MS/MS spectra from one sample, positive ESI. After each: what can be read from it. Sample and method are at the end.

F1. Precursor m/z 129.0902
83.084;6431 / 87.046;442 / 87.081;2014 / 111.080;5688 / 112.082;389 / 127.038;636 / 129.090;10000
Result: Ion formula C7H13O2+; adduct and structure open. Retention 165 s.
Peaks:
- 83.084: C6H11+
- 87.081: C5H11O+
- 111.080: C7H11O+
- 129.090: C7H13O2+ (precursor)

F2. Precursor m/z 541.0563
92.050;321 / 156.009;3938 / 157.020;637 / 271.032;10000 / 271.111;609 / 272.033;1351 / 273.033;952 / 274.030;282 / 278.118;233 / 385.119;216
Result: Unassigned. Retention 166 s.

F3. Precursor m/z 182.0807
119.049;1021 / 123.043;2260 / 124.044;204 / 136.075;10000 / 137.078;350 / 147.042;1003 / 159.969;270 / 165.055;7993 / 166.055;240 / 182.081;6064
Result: Level 2: Tyrosine | C9H11NO3 | [M+H]+ | c1(CC(N)C(=O)O)ccc(O)cc1. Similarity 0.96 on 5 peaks. Retention 35 s.
Peaks:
- 119.049: C8H7O+
- 123.043: C7H7O2+
- 136.075: C8H10NO+
- 147.042: C9H7O2+
- 165.055: C9H9O3+
- 182.081: C9H12NO3+ (precursor)

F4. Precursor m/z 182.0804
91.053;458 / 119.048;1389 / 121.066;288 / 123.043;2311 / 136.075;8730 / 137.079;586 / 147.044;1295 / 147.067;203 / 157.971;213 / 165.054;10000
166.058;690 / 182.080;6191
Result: [M+H]+ of Tyrosine (C9H11NO3); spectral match. NC(Cc1ccc(O)cc1)C(=O)O. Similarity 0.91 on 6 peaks. Retention 31 s.
Peaks:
- 91.053: C7H7+
- 119.048: C8H7O+
- 123.043: C7H7O2+
- 136.075: C8H10NO+
- 147.044: C9H7O2+
- 165.054: C9H9O3+
- 182.080: C9H12NO3+ (precursor)

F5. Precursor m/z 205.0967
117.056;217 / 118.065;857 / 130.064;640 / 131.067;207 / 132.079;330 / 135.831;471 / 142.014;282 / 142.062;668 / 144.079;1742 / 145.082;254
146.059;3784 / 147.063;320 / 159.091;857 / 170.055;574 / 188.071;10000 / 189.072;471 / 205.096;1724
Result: Neutral formula C11H12N2O2 ([M+H]+); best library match Tryptophan, SMILES NC(Cc1c[nH]c2ccccc12)C(=O)O. Ambiguous: O=C(O)CNCc1c[nH]c2ccccc12 fits too. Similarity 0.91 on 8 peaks. Retention 128 s.
Peaks:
- 118.065: C8H8N+
- 130.064: C9H8N+
- 146.059: C9H8NO+
- 159.091: C10H11N2+
- 205.096: C11H13N2O2+ (precursor)

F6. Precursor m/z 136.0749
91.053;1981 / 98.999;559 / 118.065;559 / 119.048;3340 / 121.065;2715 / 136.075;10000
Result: Ion formula C8H10NO+; adduct and structure open. Retention 39 s.
Peaks:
- 91.053: C7H7+
- 118.065: C8H8N+
- 119.048: C8H7O+
- 136.075: C8H10NO+ (precursor)

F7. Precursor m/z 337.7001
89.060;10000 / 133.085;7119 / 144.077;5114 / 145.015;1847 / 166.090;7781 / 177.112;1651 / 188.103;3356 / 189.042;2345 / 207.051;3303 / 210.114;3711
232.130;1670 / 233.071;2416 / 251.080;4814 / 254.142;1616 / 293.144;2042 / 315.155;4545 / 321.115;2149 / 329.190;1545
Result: Unassigned. Retention 192 s.

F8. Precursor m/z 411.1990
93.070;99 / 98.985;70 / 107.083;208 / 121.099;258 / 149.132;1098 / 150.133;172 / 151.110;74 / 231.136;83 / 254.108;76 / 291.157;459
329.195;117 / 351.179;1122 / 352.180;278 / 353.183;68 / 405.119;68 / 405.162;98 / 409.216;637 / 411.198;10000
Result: Ion C19H32NaO8+, likely [M+Na]+ of C19H32O8; structure open. Retention 322 s.
Peaks:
- 149.132: C11H17+
- 151.110: C10H15O+
- 231.136: C13H20NaO2+
- 291.157: C17H23O4+
- 329.195: C17H29O6+
- 351.179: C19H27O6+
- 411.198: C19H32NaO8+ (precursor)

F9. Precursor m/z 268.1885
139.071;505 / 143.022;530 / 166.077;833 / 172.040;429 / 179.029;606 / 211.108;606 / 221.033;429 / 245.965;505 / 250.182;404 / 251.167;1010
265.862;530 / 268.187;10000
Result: No annotation. Retention 278 s.

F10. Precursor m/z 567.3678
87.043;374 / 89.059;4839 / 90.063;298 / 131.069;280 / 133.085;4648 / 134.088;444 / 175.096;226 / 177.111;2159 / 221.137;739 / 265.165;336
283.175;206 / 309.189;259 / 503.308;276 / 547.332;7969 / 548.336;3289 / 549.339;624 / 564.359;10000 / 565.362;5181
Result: No confident match or formula. Retention 184 s.

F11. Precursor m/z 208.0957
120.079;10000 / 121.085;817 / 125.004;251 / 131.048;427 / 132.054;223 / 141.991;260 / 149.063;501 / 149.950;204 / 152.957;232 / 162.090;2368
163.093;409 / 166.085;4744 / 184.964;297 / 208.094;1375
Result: [M+H]+ of N-acetylphenylalanine (C11H13NO3); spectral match. CC(=O)NC(Cc1ccccc1)C(=O)O. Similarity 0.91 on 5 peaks. Retention 175 s.
Peaks:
- 131.048: C9H7O+
- 162.090: C10H12NO+
- 166.085: C9H12NO2+
- 208.094: C11H14NO3+ (precursor)

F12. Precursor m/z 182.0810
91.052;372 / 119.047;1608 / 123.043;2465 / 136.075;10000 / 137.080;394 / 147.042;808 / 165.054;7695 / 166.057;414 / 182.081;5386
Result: Putatively Tyrosine (C9H11NO3, [M+H]+): c1(CC(N)C(=O)O)ccc(O)cc1 A positional isomer or stereoisomer could give the same spectrum. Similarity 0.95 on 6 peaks. Retention 34 s.
Peaks:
- 123.043: C7H7O2+
- 136.075: C8H10NO+
- 165.054: C9H9O3+
- 182.081: C9H12NO3+ (precursor)

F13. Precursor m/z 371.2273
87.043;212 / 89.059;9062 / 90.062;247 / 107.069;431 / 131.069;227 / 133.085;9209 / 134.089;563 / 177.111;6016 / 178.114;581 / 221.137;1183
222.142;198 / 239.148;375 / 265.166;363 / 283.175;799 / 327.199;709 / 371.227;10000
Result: Ion formula C16H35O9+; adduct and structure open. Class: Organooxygen compounds. Retention 160 s.
Peaks:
- 89.059: C4H9O2+
- 107.069: C4H11O3+
- 133.085: C6H13O3+
- 177.111: C8H17O4+
- 221.137: C10H21O5+
- 239.148: C10H23O6+
- 283.175: C12H27O7+
- 327.199: C14H31O8+
- 371.227: C16H35O9+ (precursor)

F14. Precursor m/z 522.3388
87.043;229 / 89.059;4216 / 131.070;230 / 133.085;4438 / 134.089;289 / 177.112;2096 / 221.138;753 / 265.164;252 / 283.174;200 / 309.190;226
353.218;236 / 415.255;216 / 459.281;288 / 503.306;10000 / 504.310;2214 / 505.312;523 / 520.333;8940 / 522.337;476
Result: No confident match or formula. Retention 179 s.

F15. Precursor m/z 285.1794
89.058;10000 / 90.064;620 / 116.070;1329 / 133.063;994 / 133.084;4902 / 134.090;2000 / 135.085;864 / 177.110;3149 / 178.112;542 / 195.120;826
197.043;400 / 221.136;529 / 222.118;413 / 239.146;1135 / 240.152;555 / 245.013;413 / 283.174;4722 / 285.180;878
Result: No confident match or formula. Retention 147 s.

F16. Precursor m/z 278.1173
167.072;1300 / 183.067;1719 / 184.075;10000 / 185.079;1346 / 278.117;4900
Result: Formula C18H15NO2 ([M+H]+), rings plus double bonds: 12. No structure assigned. Retention 162 s.
Peaks:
- 167.072: C12H9N+•
- 183.067: C12H9NO+•
- 184.075: C12H10NO+
- 278.117: C18H16NO2+ (precursor)

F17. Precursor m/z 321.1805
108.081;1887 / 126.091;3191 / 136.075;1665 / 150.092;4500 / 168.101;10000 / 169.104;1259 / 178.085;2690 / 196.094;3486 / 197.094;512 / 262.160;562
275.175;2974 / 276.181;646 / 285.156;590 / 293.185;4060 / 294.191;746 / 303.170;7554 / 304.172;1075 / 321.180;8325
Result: Ion C17H25N2O4+, likely [M+H]+ of C17H24N2O4; structure open. Retention 220 s.
Peaks:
- 108.081: C7H10N+
- 126.091: C7H12NO+
- 136.075: C8H10NO+
- 168.101: C9H14NO2+
- 178.085: C10H12NO2+
- 197.094: C14H13O+
- 275.175: C16H23N2O2+
- 293.185: C16H25N2O3+
- 303.170: C17H23N2O3+
- 321.180: C17H25N2O4+ (precursor)

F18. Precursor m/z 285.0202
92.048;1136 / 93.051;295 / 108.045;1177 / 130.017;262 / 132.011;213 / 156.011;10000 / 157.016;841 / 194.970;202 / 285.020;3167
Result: Level 2: Sulfachloropyridazine | C10H9ClN4O2S | [M+H]+ | Nc1ccc(S(=O)(=O)Nc2ccc(Cl)nn2)cc1 The isomer Sulfaclozine (Nc1ccc(S(=O)(=O)Nc2cncc(Cl)n2)cc1) fits about as well. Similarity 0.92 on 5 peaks. Retention 180 s.
Peaks:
- 108.045: C6H6NO+
- 130.017: C4H5ClN3+
- 156.011: C6H6NO2S+
- 285.020: C10H10ClN4O2S+ (precursor)

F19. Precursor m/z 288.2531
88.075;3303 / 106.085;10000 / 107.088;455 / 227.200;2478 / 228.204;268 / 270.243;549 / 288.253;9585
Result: Ion formula C16H34NO3+; adduct and structure open. Retention 319 s.
Peaks:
- 88.075: C4H10NO+
- 106.085: C4H12NO2+
- 227.200: C14H27O2+
- 288.253: C16H34NO3+ (precursor)

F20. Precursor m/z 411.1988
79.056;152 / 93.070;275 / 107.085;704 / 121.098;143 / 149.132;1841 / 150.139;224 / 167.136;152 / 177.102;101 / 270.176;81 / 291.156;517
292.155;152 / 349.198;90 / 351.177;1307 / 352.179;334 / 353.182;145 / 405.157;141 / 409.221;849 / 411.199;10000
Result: Ion C19H32NaO8+, likely [M+Na]+ of C19H32O8; structure open. Retention 321 s.
Peaks:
- 93.070: C7H9+
- 107.085: C8H11+
- 149.132: C11H17+
- 349.198: C18H30NaO5+
- 351.177: C17H28NaO6+
- 411.199: C19H32NaO8+ (precursor)

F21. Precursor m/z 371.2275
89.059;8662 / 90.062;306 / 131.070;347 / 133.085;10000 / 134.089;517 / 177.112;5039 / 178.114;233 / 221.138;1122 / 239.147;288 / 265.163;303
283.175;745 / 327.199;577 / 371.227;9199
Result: Ion formula C16H35O9+; adduct and structure open. Retention 162 s.
Peaks:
- 89.059: C4H9O2+
- 133.085: C6H13O3+
- 177.112: C8H17O4+
- 221.138: C10H21O5+
- 283.175: C12H27O7+
- 327.199: C14H31O8+
- 371.227: C16H35O9+ (precursor)

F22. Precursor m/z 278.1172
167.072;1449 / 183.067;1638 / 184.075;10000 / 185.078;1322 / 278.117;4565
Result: C18H16NO2+ fits the precursor and fragments; [M+H]+ of C18H15NO2. Structure not assigned. Retention 164 s.
Peaks:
- 167.072: C12H9N+•
- 183.067: C12H9NO+•
- 184.075: C12H10NO+
- 278.117: C18H16NO2+ (precursor)

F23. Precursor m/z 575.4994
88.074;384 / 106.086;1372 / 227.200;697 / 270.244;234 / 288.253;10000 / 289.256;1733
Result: Ion formula C32H67N2O6+; adduct and structure open. Retention 320 s.
Peaks:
- 106.086: C4H12NO2+
- 227.200: C14H27O2+
- 288.253: C16H34NO3+

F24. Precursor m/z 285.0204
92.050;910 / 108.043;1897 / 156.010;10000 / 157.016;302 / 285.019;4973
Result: Putatively Sulfachloropyridazine (C10H9ClN4O2S, [M+H]+): Nc1ccc(S(=O)(=O)Nc2ccc(Cl)nn2)cc1 Regioisomers cannot be ruled out by MS2. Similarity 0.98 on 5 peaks. Retention 182 s.
Peaks:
- 92.050: C6H6N+ (piece *c1ccc(N)cc1)
- 156.010: C6H6NO2S+ (piece *S(=O)(=O)c1ccc(N)cc1)
- 285.019: C10H10ClN4O2S+ (precursor)

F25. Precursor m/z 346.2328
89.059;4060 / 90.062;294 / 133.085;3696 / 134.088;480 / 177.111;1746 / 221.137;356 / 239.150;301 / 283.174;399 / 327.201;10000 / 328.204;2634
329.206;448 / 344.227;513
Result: Not annotated. Retention 153 s.

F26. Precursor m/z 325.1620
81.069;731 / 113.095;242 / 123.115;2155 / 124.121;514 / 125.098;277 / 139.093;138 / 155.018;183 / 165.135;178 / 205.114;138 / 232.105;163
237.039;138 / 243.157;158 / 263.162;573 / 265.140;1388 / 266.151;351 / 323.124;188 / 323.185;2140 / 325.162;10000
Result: Ion C15H26NaO6+, likely [M+Na]+ of C15H26O6; structure open. Retention 309 s.
Peaks:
- 81.069: C6H9+
- 113.095: C7H13O+
- 123.115: C9H15+
- 243.157: C13H23O4+
- 265.140: C13H22NaO4+
- 266.151: C15H22O4+•
- 325.162: C15H26NaO6+ (precursor)
Possible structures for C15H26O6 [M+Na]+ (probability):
- 8% 2,2-bis(acetyloxymethyl)heptyl acetate, CCCCCC(COC(C)=O)(COC(C)=O)COC(C)=O
- 8% (3,6-diacetyloxy-2,4-dimethylheptyl) acetate, CC(=O)OCC(C)C(OC(C)=O)C(C)CC(C)OC(C)=O
- 84% none of these

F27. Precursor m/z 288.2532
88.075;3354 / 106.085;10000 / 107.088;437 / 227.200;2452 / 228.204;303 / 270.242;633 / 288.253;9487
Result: Ion formula C16H34NO3+; adduct and structure open. Retention 320 s.
Peaks:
- 88.075: C4H10NO+
- 106.085: C4H12NO2+
- 227.200: C14H27O2+
- 270.242: C16H32NO2+
- 288.253: C16H34NO3+ (precursor)

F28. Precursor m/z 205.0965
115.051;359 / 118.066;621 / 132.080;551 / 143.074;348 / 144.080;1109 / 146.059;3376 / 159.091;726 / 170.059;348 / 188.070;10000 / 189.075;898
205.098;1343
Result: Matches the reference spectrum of Tryptophan. Formula C11H12N2O2, ion [M+H]+, structure c1cccc2c(CC(N)C(=O)O)c[nH]c12. Alternative with the same formula: O=C(O)CNCc1c[nH]c2ccccc12. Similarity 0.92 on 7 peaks. Retention 129 s.
Peaks:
- 132.080: C9H10N+
- 144.080: C10H10N+
- 146.059: C9H8NO+
- 159.091: C10H11N2+
- 170.059: C11H8NO+
- 188.070: C11H10NO2+
- 205.098: C11H13N2O2+ (precursor)

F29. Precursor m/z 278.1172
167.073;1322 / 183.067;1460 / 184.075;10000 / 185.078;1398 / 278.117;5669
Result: Formula only (level 4): C18H15NO2, [M+H]+. Retention 163 s.
Peaks:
- 167.073: C12H9N+•
- 183.067: C12H9NO+•
- 184.075: C12H10NO+
- 278.117: C18H16NO2+ (precursor)

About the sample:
Organism or sample type: Homo sapiens
Mass spectrometer: maXis impact HD
Run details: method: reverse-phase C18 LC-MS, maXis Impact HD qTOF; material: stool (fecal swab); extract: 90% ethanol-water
Data set: American Gut Phase 1 - Metabolomics
